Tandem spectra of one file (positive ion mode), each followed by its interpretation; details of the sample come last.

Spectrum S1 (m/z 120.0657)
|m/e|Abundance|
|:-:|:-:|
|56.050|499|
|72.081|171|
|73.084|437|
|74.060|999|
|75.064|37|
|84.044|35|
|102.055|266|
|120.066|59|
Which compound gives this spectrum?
Ion formula C4H10NO3+; adduct and structure open. Class: Carboxylic acids and derivatives. Estimated probability 1.00. Eluted at 16 s.
Assigned peaks: m/z 56.050 C3H6N+ loss of CH2O2 + H2O | m/z 74.060 C3H8NO+ loss of CH2O2 | m/z 102.055 C4H8NO2+ loss of H2O | m/z 120.066 C4H10NO3+ (precursor)

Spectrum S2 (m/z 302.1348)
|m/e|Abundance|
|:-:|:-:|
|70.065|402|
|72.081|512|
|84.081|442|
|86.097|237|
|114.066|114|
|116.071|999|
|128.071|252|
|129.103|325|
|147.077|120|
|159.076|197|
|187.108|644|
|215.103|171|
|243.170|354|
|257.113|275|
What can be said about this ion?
Likely formula C12H19N3O6 ([M+H]+, ion C12H20N3O6+). Estimated probability 0.99. Eluted at 22 s.
Assigned peaks: m/z 70.065 C4H8N+ | m/z 72.081 C4H10N+ | m/z 84.081 C5H10N+ | m/z 86.097 C5H12N+ | m/z 114.066 C4H8N3O+ | m/z 116.071 C5H10NO2+ | m/z 128.071 C6H10NO2+ | m/z 129.103 C6H13N2O+ | m/z 147.077 C5H11N2O3+ | m/z 159.076 C6H11N2O3+ | m/z 187.108 C8H15N2O3+ | m/z 215.103 C9H15N2O4+ loss of C3H5NO2 | m/z 257.113 C11H17N2O5+ loss of CH3NO
Possible structures for C12H19N3O6 [M+H]+ (probability): Asp-Ala-Pro, CC(NC(=O)C(N)CC(=O)O)C(=O)N1CCCC1C(=O)O 49% | Ala-Asp-Pro, CC(N)C(=O)NC(CC(=O)O)C(=O)N1CCCC1C(=O)O 3% | not listed 48%

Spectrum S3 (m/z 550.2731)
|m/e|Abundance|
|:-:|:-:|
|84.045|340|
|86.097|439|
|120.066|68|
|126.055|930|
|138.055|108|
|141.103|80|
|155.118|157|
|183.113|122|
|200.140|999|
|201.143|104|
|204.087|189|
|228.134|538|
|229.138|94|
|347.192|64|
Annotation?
Likely formula C22H39N5O11 ([M+H]+, ion C22H40N5O11+). Estimated probability 0.99. Eluted at 30 s.
Assigned peaks: m/z 84.045 C4H6NO+ | m/z 86.097 C5H12N+ | m/z 120.066 C4H10NO3+ | m/z 126.055 C6H8NO2+ | m/z 138.055 C7H8NO2+ | m/z 141.103 C7H13N2O+ | m/z 155.118 C8H15N2O+ | m/z 183.113 C9H15N2O2+ | m/z 200.140 C9H18N3O2+ | m/z 204.087 C8H14NO5+ | m/z 228.134 C10H18N3O3+ | m/z 347.192 C14H27N4O6+
Possible structures for C22H39N5O11 [M+H]+ (probability): CCC(C)C(NC(=O)C(N)CC(=O)NC1OC(CO)C(O)C(O)C1NC(C)=O)C(=O)NC(C(=O)O)C(C)O (in silico) 8% | CCC(C)C(NC(=O)C(N)CC(N)=O)C(=O)NC(C(=O)O)C(C)OC1OC(CO)C(O)C(O)C1NC(C)=O (in silico) 3% | not listed 89%

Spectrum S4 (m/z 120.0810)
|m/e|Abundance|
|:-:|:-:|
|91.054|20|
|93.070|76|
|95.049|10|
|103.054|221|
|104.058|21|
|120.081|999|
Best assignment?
Ion formula C8H10N+; adduct and structure open. May be an in-source fragment. Estimated probability 1.00. Eluted at 30 s.
Assigned peaks: m/z 91.054 C7H7+ loss of CH3N | m/z 93.070 C7H9+ loss of HCN | m/z 103.054 C8H7+ loss of NH3 | m/z 120.081 C8H10N+ (precursor)

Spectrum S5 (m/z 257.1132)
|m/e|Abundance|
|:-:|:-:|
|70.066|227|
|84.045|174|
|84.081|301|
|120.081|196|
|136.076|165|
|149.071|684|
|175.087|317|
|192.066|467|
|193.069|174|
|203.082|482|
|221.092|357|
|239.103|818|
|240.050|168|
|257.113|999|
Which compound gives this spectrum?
Likely formula C11H16N2O5 ([M+H]+, ion C11H17N2O5+). Estimated probability 0.90. Eluted at 32 s.
Assigned peaks: m/z 70.066 C4H8N+ | m/z 84.045 C4H6NO+ | m/z 84.081 C5H10N+ | m/z 120.081 C8H10N+ | m/z 136.076 C8H10NO+ | m/z 149.071 C8H9N2O+ | m/z 175.087 C10H11N2O+ loss of CH6O4 | m/z 192.066 C10H10NO3+ loss of CH7NO2 | m/z 203.082 C11H11N2O2+ loss of 3 H2O | m/z 221.092 C11H13N2O3+ loss of 2 H2O | m/z 239.103 C11H15N2O4+ loss of H2O | m/z 257.113 C11H17N2O5+ (precursor)

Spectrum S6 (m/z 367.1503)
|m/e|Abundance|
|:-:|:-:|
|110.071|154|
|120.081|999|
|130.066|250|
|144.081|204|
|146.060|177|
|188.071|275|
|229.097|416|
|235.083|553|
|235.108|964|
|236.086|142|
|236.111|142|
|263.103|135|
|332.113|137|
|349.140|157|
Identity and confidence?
Likely formula C17H22N2O7 ([M+H]+, ion C17H23N2O7+). Estimated probability 0.96. Eluted at 53 s.
Assigned peaks: m/z 120.081 C8H10N+ | m/z 130.066 C9H8N+ | m/z 144.081 C10H10N+ | m/z 146.060 C9H8NO+ | m/z 188.071 C11H10NO2+ | m/z 229.097 C13H13N2O2+ | m/z 235.083 C9H15O7+ | m/z 235.108 C12H15N2O3+ | m/z 263.103 C13H15N2O4+ | m/z 332.113 C17H18NO6+ loss of H2O + NH3 | m/z 349.140 C17H21N2O6+ loss of H2O

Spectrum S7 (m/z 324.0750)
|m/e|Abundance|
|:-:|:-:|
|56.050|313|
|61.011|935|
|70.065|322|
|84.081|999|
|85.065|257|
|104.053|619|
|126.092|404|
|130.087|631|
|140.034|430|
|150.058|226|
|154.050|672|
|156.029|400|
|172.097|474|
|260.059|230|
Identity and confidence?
Ion formula C11H18NO8S+; adduct and structure open. Class: Carboxylic acids and derivatives. Estimated probability 1.00. Eluted at 54 s.
Assigned peaks: m/z 56.050 C3H6N+ | m/z 61.011 C2H5S+ | m/z 70.065 C4H8N+ | m/z 84.081 C5H10N+ | m/z 85.065 C5H9O+ | m/z 104.053 C4H10NS+ | m/z 126.092 C7H12NO+ | m/z 130.087 C6H12NO2+ | m/z 140.034 C6H6NO3+ | m/z 150.058 C5H12NO2S+ | m/z 154.050 C7H8NO3+ | m/z 156.029 C6H6NO4+ | m/z 172.097 C8H14NO3+ | m/z 260.059 C10H14NO5S+ loss of CH2O2 + H2O

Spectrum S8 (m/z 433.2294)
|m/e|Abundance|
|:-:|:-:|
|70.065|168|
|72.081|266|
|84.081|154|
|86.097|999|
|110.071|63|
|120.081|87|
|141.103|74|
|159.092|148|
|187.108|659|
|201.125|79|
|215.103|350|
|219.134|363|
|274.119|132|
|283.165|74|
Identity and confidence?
Likely formula C18H32N4O8 ([M+H]+, ion C18H33N4O8+). Class: Polypeptides. Estimated probability 0.98. Eluted at 120 s.
Assigned peaks: m/z 70.065 C4H8N+ | m/z 72.081 C4H10N+ | m/z 84.081 C5H10N+ | m/z 86.097 C5H12N+ | m/z 110.071 C5H8N3+ | m/z 120.081 C8H10N+ | m/z 141.103 C7H13N2O+ | m/z 159.092 C10H11N2+ | m/z 187.108 C8H15N2O3+ | m/z 201.125 C9H17N2O3+ | m/z 215.103 C9H15N2O4+ | m/z 219.134 C9H19N2O4+ | m/z 283.165 C14H23N2O4+
Possible structures for C18H32N4O8 [M+H]+ (probability): CCC(C)C(NC(=O)C(NC(=O)C(N)CC(=O)O)C(C)C)C(=O)NC(CO)C(=O)O (in silico) 6% | CC(C)CC(NC(=O)C(NC(=O)C(N)CC(=O)O)C(C)C)C(=O)NC(CO)C(=O)O (in silico) 4% | not listed 90%

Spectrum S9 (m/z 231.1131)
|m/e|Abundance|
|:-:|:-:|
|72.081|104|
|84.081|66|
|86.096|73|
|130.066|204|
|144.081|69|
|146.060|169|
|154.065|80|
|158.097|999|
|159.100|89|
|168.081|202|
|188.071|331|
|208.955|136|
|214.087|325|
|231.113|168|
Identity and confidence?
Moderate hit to Tetrahydroharman-3-carboxylic acid, O=C(O)C1Cc2c([nH]c3ccccc23)C(C)N1; C13H14N2O2 as [M+H]+. The formula is firmer than the structure. Class: Alkaloids and derivatives / Harmala alkaloids. Eluted at 125 s.
Assigned peaks: m/z 130.066 C9H8N+ | m/z 144.081 C10H10N+ loss of C3H5NO2 | m/z 146.060 C9H8NO+ loss of C4H7NO | m/z 154.065 C11H8N+ loss of C2H7NO2 | m/z 158.097 C11H12N+ loss of C2H3NO2 | m/z 168.081 C12H10N+ loss of CH5NO2 | m/z 188.071 C11H10NO2+ loss of C2H5N | m/z 214.087 C13H12NO2+ loss of NH3 | m/z 231.113 C13H15N2O2+ (precursor)

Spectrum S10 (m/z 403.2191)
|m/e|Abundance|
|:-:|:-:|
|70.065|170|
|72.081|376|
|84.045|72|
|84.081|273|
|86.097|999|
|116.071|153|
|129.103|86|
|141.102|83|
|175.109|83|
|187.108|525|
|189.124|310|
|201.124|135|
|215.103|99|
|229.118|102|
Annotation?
Likely formula C17H30N4O7 ([M+H]+, ion C17H31N4O7+). Class: Polypeptides. Estimated probability 0.98. Eluted at 130 s.
Assigned peaks: m/z 70.065 C4H8N+ | m/z 72.081 C4H10N+ | m/z 84.045 C4H6NO+ | m/z 84.081 C5H10N+ | m/z 86.097 C5H12N+ | m/z 116.071 C5H10NO2+ | m/z 129.103 C6H13N2O+ | m/z 141.102 C7H13N2O+ | m/z 175.109 C7H15N2O3+ | m/z 187.108 C8H15N2O3+ | m/z 189.124 C8H17N2O3+ | m/z 201.124 C9H17N2O3+ | m/z 215.103 C9H15N2O4+ | m/z 229.118 C10H17N2O4+

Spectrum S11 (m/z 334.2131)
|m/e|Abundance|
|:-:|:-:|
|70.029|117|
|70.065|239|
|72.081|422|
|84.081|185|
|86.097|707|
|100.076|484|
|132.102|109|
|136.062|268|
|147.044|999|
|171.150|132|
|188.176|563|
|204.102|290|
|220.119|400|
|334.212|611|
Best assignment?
Likely formula C18H27N3O3 ([M+H]+, ion C18H28N3O3+). Estimated probability 0.94. Eluted at 130 s.
Assigned peaks: m/z 70.029 C3H4NO+ | m/z 70.065 C4H8N+ | m/z 72.081 C4H10N+ | m/z 84.081 C5H10N+ | m/z 86.097 C5H12N+ | m/z 100.076 C5H10NO+ | m/z 132.102 C6H14NO2+ | m/z 147.044 C9H7O2+ | m/z 171.150 C9H19N2O+ | m/z 188.176 C9H22N3O+ | m/z 204.102 C12H14NO2+ | m/z 334.212 C18H28N3O3+ (precursor)
Possible structures for C18H27N3O3 [M+H]+ (probability): CC(=O)NCCCNCCCCNC(=O)C=Cc1ccc(O)cc1 (in silico) 20% | not listed 80%

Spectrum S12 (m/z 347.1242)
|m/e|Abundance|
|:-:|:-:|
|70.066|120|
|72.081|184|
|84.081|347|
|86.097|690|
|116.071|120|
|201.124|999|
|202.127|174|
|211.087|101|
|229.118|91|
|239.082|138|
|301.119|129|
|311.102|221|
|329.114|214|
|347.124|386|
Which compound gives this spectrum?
Formula C17H18N2O6 ([M+H]+), rings plus double bonds: 10. No structure assigned. Eluted at 133 s.
Assigned peaks: m/z 70.066 C4H8N+ | m/z 72.081 C4H10N+ | m/z 84.081 C5H10N+ | m/z 86.097 C5H12N+ | m/z 116.071 C5H10NO2+ | m/z 211.087 C13H11N2O+ | m/z 239.082 C14H11N2O2+ | m/z 301.119 C16H17N2O4+ loss of CH2O2 | m/z 311.102 C17H15N2O4+ loss of 2 H2O | m/z 329.114 C17H17N2O5+ loss of H2O | m/z 347.124 C17H19N2O6+ (precursor)

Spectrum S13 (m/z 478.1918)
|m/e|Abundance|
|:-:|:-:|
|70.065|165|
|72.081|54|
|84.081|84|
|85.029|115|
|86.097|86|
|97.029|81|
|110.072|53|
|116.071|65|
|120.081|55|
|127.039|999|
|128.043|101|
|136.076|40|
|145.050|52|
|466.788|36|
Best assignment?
Likely formula C20H28O12 ([M+NH4]+, ion C20H32NO12+). Estimated probability 0.97. Eluted at 138 s.
Assigned peaks: m/z 85.029 C4H5O2+ | m/z 97.029 C5H5O2+ | m/z 127.039 C6H7O3+ | m/z 145.050 C6H9O4+

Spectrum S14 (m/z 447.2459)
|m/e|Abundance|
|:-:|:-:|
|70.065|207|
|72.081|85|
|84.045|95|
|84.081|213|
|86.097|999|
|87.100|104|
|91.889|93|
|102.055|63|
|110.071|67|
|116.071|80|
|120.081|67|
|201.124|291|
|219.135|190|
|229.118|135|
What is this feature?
Likely formula C19H34N4O8 ([M+H]+, ion C19H35N4O8+). Class: Polypeptides. Estimated probability 0.91. Eluted at 140 s.
Assigned peaks: m/z 70.065 C4H8N+ | m/z 72.081 C4H10N+ | m/z 84.045 C4H6NO+ | m/z 84.081 C5H10N+ | m/z 86.097 C5H12N+ | m/z 102.055 C4H8NO2+ | m/z 110.071 C5H8N3+ | m/z 116.071 C5H10NO2+ | m/z 120.081 C8H10N+ | m/z 201.124 C9H17N2O3+ | m/z 219.135 C9H19N2O4+ | m/z 229.118 C10H17N2O4+
Possible structures for C19H34N4O8 [M+H]+ (probability): CCC(C)C(NC(=O)C(CCC(=O)O)NC(=O)C(N)C(C)C)C(=O)NC(CO)C(=O)O (in silico) 16% | not listed 84%

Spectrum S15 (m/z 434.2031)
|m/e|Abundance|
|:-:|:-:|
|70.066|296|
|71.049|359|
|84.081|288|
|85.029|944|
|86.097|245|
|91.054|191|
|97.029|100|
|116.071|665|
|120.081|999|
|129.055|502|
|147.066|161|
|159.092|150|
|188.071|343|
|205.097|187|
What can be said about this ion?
Ion formula C19H32NO10+; adduct and structure open. Class: Organooxygen compounds. Estimated probability 1.00. Eluted at 144 s.
Assigned peaks: m/z 71.049 C4H7O+ | m/z 85.029 C4H5O2+ | m/z 91.054 C7H7+ | m/z 97.029 C5H5O2+ | m/z 129.055 C6H9O3+ | m/z 147.066 C6H11O4+ | m/z 188.071 C11H10NO2+

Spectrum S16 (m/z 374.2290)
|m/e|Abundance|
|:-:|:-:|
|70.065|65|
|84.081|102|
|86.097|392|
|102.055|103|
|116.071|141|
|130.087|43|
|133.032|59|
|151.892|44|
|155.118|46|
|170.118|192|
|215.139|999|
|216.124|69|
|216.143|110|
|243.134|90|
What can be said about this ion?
Likely formula C17H31N3O6 ([M+H]+, ion C17H32N3O6+). Estimated probability 0.91. Eluted at 166 s.
Assigned peaks: m/z 70.065 C4H8N+ | m/z 84.081 C5H10N+ | m/z 86.097 C5H12N+ | m/z 102.055 C4H8NO2+ | m/z 116.071 C5H10NO2+ | m/z 130.087 C6H12NO2+ | m/z 155.118 C8H15N2O+ | m/z 170.118 C9H16NO2+ | m/z 215.139 C10H19N2O3+ | m/z 216.124 C10H18NO4+ | m/z 243.134 C11H19N2O4+

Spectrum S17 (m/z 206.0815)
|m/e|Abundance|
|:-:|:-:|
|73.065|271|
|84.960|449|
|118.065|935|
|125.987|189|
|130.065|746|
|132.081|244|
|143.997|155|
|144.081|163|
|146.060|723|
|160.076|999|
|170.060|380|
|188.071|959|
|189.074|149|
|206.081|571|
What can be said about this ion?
C11H11NO3, seen as [M+H]+. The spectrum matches Indolelactic acid, O=C(O)C(O)Cc1c[nH]c2ccccc12 (MSI level 2). Belongs to Indoles and derivatives. Eluted at 167 s.
Assigned peaks: m/z 118.065 C8H8N+ (*c1c[nH]c2ccccc12) | m/z 130.065 C9H8N+ indolylmethyl (quinolinium) | m/z 132.081 C9H10N+ (*Cc1c[nH]c2ccccc12) | m/z 144.081 C10H10N+ loss of CH2O3 | m/z 146.060 C9H8NO+ loss of C2H4O2 | m/z 160.076 C10H10NO+ loss of CH2O2 | m/z 170.060 C11H8NO+ loss of 2 H2O | m/z 188.071 C11H10NO2+ loss of H2O | m/z 206.081 C11H12NO3+ (precursor)

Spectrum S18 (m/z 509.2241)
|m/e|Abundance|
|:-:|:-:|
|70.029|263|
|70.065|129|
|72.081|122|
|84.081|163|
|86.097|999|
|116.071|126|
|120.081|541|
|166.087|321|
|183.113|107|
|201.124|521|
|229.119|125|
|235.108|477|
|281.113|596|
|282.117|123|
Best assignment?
Likely formula C23H32N4O9 ([M+H]+, ion C23H33N4O9+). Class: Polypeptides. Estimated probability 0.95. Eluted at 168 s.
Assigned peaks: m/z 70.029 C3H4NO+ | m/z 70.065 C4H8N+ | m/z 72.081 C4H10N+ | m/z 84.081 C5H10N+ | m/z 86.097 C5H12N+ | m/z 116.071 C5H10NO2+ | m/z 120.081 C8H10N+ | m/z 166.087 C9H12NO2+ | m/z 183.113 C9H15N2O2+ | m/z 201.124 C9H17N2O3+ | m/z 229.119 C10H17N2O4+ | m/z 235.108 C12H15N2O3+ | m/z 281.113 C13H17N2O5+

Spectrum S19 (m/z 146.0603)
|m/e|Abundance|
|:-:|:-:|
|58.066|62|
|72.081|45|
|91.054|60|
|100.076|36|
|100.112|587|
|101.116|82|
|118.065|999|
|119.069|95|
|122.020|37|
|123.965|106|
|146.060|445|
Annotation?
Ion formula C9H8NO+; adduct and structure open. Class: Indoles and derivatives. Estimated probability 1.00. Eluted at 174 s.
Assigned peaks: m/z 91.054 C7H7+ loss of C2HNO | m/z 118.065 C8H8N+ loss of CO | m/z 146.060 C9H8NO+ (precursor)

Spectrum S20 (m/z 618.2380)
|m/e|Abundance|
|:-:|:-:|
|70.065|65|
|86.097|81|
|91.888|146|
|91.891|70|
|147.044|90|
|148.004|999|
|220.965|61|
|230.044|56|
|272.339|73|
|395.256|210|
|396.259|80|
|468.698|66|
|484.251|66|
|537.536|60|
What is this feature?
Likely formula C26H45NO10S2 ([M+Na]+, ion C26H45NNaO10S2+). Class: Steroids and steroid derivatives. Estimated probability 0.92. Eluted at 199 s.
Assigned peaks: m/z 70.065 C4H8N+ | m/z 86.097 C5H12N+ | m/z 147.044 C9H7O2+ | m/z 148.004 C2H7NNaO3S+ | m/z 230.044 C12H8NO4+
Possible structures for C26H45NO10S2 [M+Na]+ (probability): 3-Sulfocholyltaurine, CC(CCC(=O)NCCS(=O)(=O)O)C1CCC2C3C(O)CC4CC(OS(=O)(=O)O)CCC4(C)C3CC(O)C12C 9% | CC(CCC(=O)NCCS(=O)(=O)O)C1CCC2C3C(OS(=O)(=O)O)C(O)C4CC(O)CCC4(C)C3CCC12C 5% | CC(CCC(=O)NCCS(=O)(=O)O)C1CCC2C3C(OS(=O)(=O)O)CC4CC(O)CCC4(C)C3CC(O)C12C 3% | not listed 83%

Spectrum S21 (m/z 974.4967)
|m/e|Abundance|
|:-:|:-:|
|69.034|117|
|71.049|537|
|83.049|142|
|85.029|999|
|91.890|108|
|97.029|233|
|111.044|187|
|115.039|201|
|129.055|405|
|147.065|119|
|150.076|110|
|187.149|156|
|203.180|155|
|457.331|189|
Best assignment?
Likely formula C47H72O20 ([M+NH4]+, ion C47H76NO20+). Estimated probability 0.93. Eluted at 220 s.
Assigned peaks: m/z 69.034 C4H5O+ | m/z 71.049 C4H7O+ | m/z 83.049 C5H7O+ | m/z 85.029 C4H5O2+ | m/z 97.029 C5H5O2+ | m/z 111.044 C6H7O2+ | m/z 115.039 C5H7O3+ | m/z 129.055 C6H9O3+ | m/z 147.065 C6H11O4+ | m/z 150.076 C5H12NO4+ | m/z 187.149 C14H19+ | m/z 203.180 C15H23+ | m/z 457.331 C29H45O4+
Possible structures for C47H72O20 [M+NH4]+ (probability): CC1OC(OC2C(OC(=O)C34CCC(C)(C)CC3C3=CCC5C6(C)CC(O)C(OC7OC(C(=O)O)C(O)C(O)C7O)C(C)(C(=O)O)C6CCC5(C)C3(C)CC4)OCC(O)C2O)C(O)C(O)C1O 19% | not listed 81%

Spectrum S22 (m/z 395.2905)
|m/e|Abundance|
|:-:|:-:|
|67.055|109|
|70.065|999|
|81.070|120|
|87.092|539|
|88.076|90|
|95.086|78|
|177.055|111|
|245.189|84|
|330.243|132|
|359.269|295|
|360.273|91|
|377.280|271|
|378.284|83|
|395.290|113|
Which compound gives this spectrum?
Likely formula C22H38N2O4 ([M+H]+, ion C22H39N2O4+). Estimated probability 0.82. Eluted at 229 s.
Assigned peaks: m/z 67.055 C5H7+ | m/z 70.065 C4H8N+ | m/z 81.070 C6H9+ | m/z 87.092 C4H11N2+ | m/z 88.076 C4H10NO+ | m/z 95.086 C7H11+ | m/z 177.055 C10H9O3+ | m/z 330.243 C21H32NO2+ loss of CH7NO2 | m/z 359.269 C22H35N2O2+ loss of 2 H2O | m/z 377.280 C22H37N2O3+ loss of H2O | m/z 395.290 C22H39N2O4+ (precursor)

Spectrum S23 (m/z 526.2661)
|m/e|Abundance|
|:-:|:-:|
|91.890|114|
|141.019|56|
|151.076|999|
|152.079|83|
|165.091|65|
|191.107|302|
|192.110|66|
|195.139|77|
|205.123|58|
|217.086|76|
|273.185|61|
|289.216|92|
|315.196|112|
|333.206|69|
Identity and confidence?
Likely formula C26H36O10 ([M+NH4]+, ion C26H40NO10+). Class: Organooxygen compounds. Estimated probability 0.94. Eluted at 241 s.
Assigned peaks: m/z 141.019 C6H5O4+ | m/z 151.076 C9H11O2+ | m/z 165.091 C10H13O2+ | m/z 191.107 C12H15O2+ | m/z 195.139 C12H19O2+ | m/z 205.123 C13H17O2+ | m/z 217.086 C13H13O3+ | m/z 273.185 C18H25O2+ | m/z 289.216 C19H29O2+ | m/z 315.196 C20H27O3+ | m/z 333.206 C20H29O4+

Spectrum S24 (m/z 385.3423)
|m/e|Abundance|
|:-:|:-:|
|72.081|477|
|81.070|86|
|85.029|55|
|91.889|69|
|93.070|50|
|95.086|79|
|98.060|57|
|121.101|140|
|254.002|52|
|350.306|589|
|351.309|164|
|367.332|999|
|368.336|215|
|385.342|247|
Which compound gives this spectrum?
Likely formula C22H44N2O3 ([M+H]+, ion C22H45N2O3+). Estimated probability 0.96. Eluted at 246 s.
Assigned peaks: m/z 72.081 C4H10N+ | m/z 81.070 C6H9+ | m/z 85.029 C4H5O2+ | m/z 93.070 C7H9+ | m/z 95.086 C7H11+ | m/z 98.060 C5H8NO+ | m/z 121.101 C9H13+ | m/z 350.306 C22H40NO2+ loss of H2O + NH3 | m/z 367.332 C22H43N2O2+ loss of H2O | m/z 385.342 C22H45N2O3+ (precursor)

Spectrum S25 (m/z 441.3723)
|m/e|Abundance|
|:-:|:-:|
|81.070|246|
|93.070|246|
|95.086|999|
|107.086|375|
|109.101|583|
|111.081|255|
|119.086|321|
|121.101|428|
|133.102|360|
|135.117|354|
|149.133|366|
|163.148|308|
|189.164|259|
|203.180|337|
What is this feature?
Ion formula C30H49O2+; adduct and structure open. Class: Prenol lipids. Estimated probability 1.00. Eluted at 253 s.
Assigned peaks: m/z 81.070 C6H9+ | m/z 93.070 C7H9+ | m/z 95.086 C7H11+ | m/z 107.086 C8H11+ | m/z 109.101 C8H13+ | m/z 111.081 C7H11O+ | m/z 119.086 C9H11+ | m/z 121.101 C9H13+ | m/z 133.102 C10H13+ | m/z 135.117 C10H15+ | m/z 149.133 C11H17+ | m/z 163.148 C12H19+ | m/z 189.164 C14H21+ | m/z 203.180 C15H23+

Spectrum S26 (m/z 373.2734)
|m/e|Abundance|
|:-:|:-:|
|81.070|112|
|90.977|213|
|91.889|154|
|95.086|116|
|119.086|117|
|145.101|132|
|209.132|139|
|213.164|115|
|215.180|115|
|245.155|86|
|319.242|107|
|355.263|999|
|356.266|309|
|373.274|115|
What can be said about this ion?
Ion formula C24H37O3+; adduct and structure open. Class: Steroids and steroid derivatives. Estimated probability 1.00. Eluted at 256 s.
Assigned peaks: m/z 81.070 C6H9+ | m/z 95.086 C7H11+ | m/z 119.086 C9H11+ | m/z 145.101 C11H13+ | m/z 213.164 C16H21+ | m/z 215.180 C16H23+ | m/z 245.155 C16H21O2+ | m/z 319.242 C24H31+ loss of 3 H2O | m/z 355.263 C24H35O2+ loss of H2O | m/z 373.274 C24H37O3+ (precursor)

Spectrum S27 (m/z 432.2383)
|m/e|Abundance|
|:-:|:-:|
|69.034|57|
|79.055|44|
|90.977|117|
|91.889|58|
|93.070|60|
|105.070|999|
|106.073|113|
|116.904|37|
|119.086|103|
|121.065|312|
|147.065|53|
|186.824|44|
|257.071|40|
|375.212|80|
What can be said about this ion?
Likely formula C24H30O6 ([M+NH4]+, ion C24H34NO6+). Estimated probability 0.94. Eluted at 266 s.
Assigned peaks: m/z 69.034 C4H5O+ | m/z 79.055 C6H7+ | m/z 93.070 C7H9+ | m/z 105.070 C8H9+ | m/z 119.086 C9H11+ | m/z 121.065 C8H9O+ | m/z 147.065 C6H11O4+

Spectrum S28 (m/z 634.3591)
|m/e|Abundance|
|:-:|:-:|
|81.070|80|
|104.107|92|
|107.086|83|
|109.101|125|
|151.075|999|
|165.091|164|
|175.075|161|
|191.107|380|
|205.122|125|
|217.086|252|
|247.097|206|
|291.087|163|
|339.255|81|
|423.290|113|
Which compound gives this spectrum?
Likely formula C34H48O10 ([M+NH4]+, ion C34H52NO10+). Estimated probability 0.93. Eluted at 316 s.
Assigned peaks: m/z 81.070 C6H9+ | m/z 107.086 C8H11+ | m/z 109.101 C8H13+ | m/z 151.075 C9H11O2+ | m/z 165.091 C10H13O2+ | m/z 175.075 C11H11O2+ | m/z 191.107 C12H15O2+ | m/z 205.122 C13H17O2+ | m/z 217.086 C13H13O3+ | m/z 247.097 C14H15O4+ | m/z 291.087 C15H15O6+ | m/z 339.255 C20H35O4+ | m/z 423.290 C28H39O3+

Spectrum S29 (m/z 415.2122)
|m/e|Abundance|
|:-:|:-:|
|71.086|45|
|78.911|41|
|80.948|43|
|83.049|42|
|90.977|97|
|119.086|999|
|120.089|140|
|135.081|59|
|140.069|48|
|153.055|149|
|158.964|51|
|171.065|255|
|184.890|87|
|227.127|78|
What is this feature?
Ion formula C24H31O6+; adduct and structure open. Estimated probability 0.95. Eluted at 405 s.
Assigned peaks: m/z 71.086 C5H11+ | m/z 83.049 C5H7O+ | m/z 119.086 C9H11+ | m/z 135.081 C9H11O+ | m/z 153.055 C8H9O3+ | m/z 171.065 C8H11O4+ | m/z 227.127 C12H19O4+

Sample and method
Species: Mus musculus
Instrument: Q Exactive
Material: feces
Treatment: mono-colonized with Bifidobacterium breve
Study: Mono-Colonized GF Reporter Mice
